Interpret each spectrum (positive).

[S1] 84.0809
Low, below 5%: m/z 82.065,69.057,67.055 [C5H7+ (NH3 lost)],55.054 [C4H7+ (CH3N lost)]
Mid, 5-30%: m/z 71.952,56.965,56.050 [C3H6N+ (C2H4 lost)]
High, above 30% of base peak: m/z 84.081 [C5H10N+ (precursor)]
Which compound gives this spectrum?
Composition C5H10N+; not identified further. tR 12.9 min. Collision energy 32.
Structure candidates, most likely first: Prolinol, OCC1CCCN1 as [M+H-H2O]+ 0.18; piperidin-3-ol, OC1CCCNC1 as [M+H-H2O]+ 0.10; Tetrahydropyridine, C1=CNCCC1 as [M+H]+ 0.05; other 0.67

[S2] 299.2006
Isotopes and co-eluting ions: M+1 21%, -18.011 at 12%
Low, below 5%: m/z 229.122 [C15H17O2+ (C5H10 lost)],225.126,207.118,197.133 [C15H17+],193.101,185.096 [C13H13O+],141.070 [C11H9+],129.070 [C10H9+],123.081 [C8H11O+],97.065 [C6H9O+],91.054 [C7H7+],81.070 [C6H9+],79.054 [C6H7+]
Mid, 5-30%: m/z 263.180 [C20H23+ (2 H2O lost)],253.198,211.111 [C15H15O+ (C5H12O lost)],203.143 [C14H19O+ (C6H8O lost)],197.096 [C14H13O+],191.143 [C13H19O+],183.117 [C14H15+],173.096 [C12H13O+],169.101 [C13H13+],155.086 [C12H11+],147.081 [C10H11O+],145.065 [C10H9O+],143.086 [C11H11+],133.065 [C9H9O+],131.086 [C10H11+],121.065 [C8H9O+],117.070 [C9H9+],109.065 [C7H9O+],105.070 [C8H9+]
High, above 30% of base peak: m/z 299.201 [C20H27O2+ (precursor)],281.190 [C20H25O+ (H2O lost)],215.143 [C15H19O+ (C5H8O lost)],159.081 [C11H11O+]
Which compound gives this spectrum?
Composition C20H27O2+; not identified further. tR 12.9 min. Collision energy 32.

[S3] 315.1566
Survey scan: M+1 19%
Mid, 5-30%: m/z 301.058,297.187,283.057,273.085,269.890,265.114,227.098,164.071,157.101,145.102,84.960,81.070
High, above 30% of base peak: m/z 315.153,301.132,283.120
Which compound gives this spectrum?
No annotation. tR 12.9 min. Collision energy 32.

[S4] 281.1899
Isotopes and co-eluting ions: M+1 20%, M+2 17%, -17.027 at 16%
Low, below 5%: m/z 253.201,239.135,237.166,224.119,221.131,211.147,210.104,199.148 [C15H19+ (C5H6O lost)],197.133 [C15H17+ (C5H8O lost)],195.117 [C15H15+ (C5H10O lost)],193.101 [C15H13+ (C5H12O lost)],185.096 [C13H13O+ (C7H12 lost)],183.117 [C14H15+ (C6H10O lost)],183.081 [C13H11O+ (C7H14 lost)],181.100,179.085 [C14H11+],169.066 [C12H9O+],167.086 [C13H11+],155.086 [C12H11+],147.117 [C11H15+],145.065 [C10H9O+],143.085 [C11H11+],141.070 [C11H9+],131.086 [C10H11+],129.071 [C10H9+],117.070 [C9H9+],105.070 [C8H9+],79.054 [C6H7+],67.054 [C5H7+]
Mid, 5-30%: m/z 263.179 [C20H23+ (H2O lost)],225.126,211.111 [C15H15O+ (C5H10 lost)],207.117 [C16H15+ (C4H10O lost)],197.096 [C14H13O+ (C6H12 lost)],169.101 [C13H13+]
High, above 30% of base peak: m/z 281.190 [C20H25O+ (precursor)]
What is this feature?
Composition C20H25O+; not identified further. Possibly formed in the source. tR 12.9 min. Collision energy 32.

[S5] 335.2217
Mid, 5-30%: m/z 306.923,281.188,217.120,216.875,201.125,199.112,197.132,189.129,187.113,185.097,171.117 [C13H15+],157.101 [C12H13+],143.088,135.081 [C9H11O+],133.065 [C9H9O+],109.101 [C8H13+],99.081 [C6H11O+],95.086 [C7H11+],91.054 [C7H7+]
High, above 30% of base peak: m/z 335.217,317.212 [C20H29O3+ (H2O lost)],299.200 [C20H27O2+ (2 H2O lost)]
Identity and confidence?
Composition C20H31O4+; not identified further. tR 13.0 min. Collision energy 32.

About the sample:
Organism: Homo sapiens
Instrument: Thermo Q Exactive HF-X Orbitrap
Study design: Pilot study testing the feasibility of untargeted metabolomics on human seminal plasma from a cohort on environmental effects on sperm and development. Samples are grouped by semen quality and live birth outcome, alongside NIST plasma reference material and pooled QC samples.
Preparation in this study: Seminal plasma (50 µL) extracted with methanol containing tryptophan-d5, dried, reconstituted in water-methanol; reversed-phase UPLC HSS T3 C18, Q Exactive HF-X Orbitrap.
Clinical group: low semen quality
Material: seminal plasma
Birth outcome: Live birth
This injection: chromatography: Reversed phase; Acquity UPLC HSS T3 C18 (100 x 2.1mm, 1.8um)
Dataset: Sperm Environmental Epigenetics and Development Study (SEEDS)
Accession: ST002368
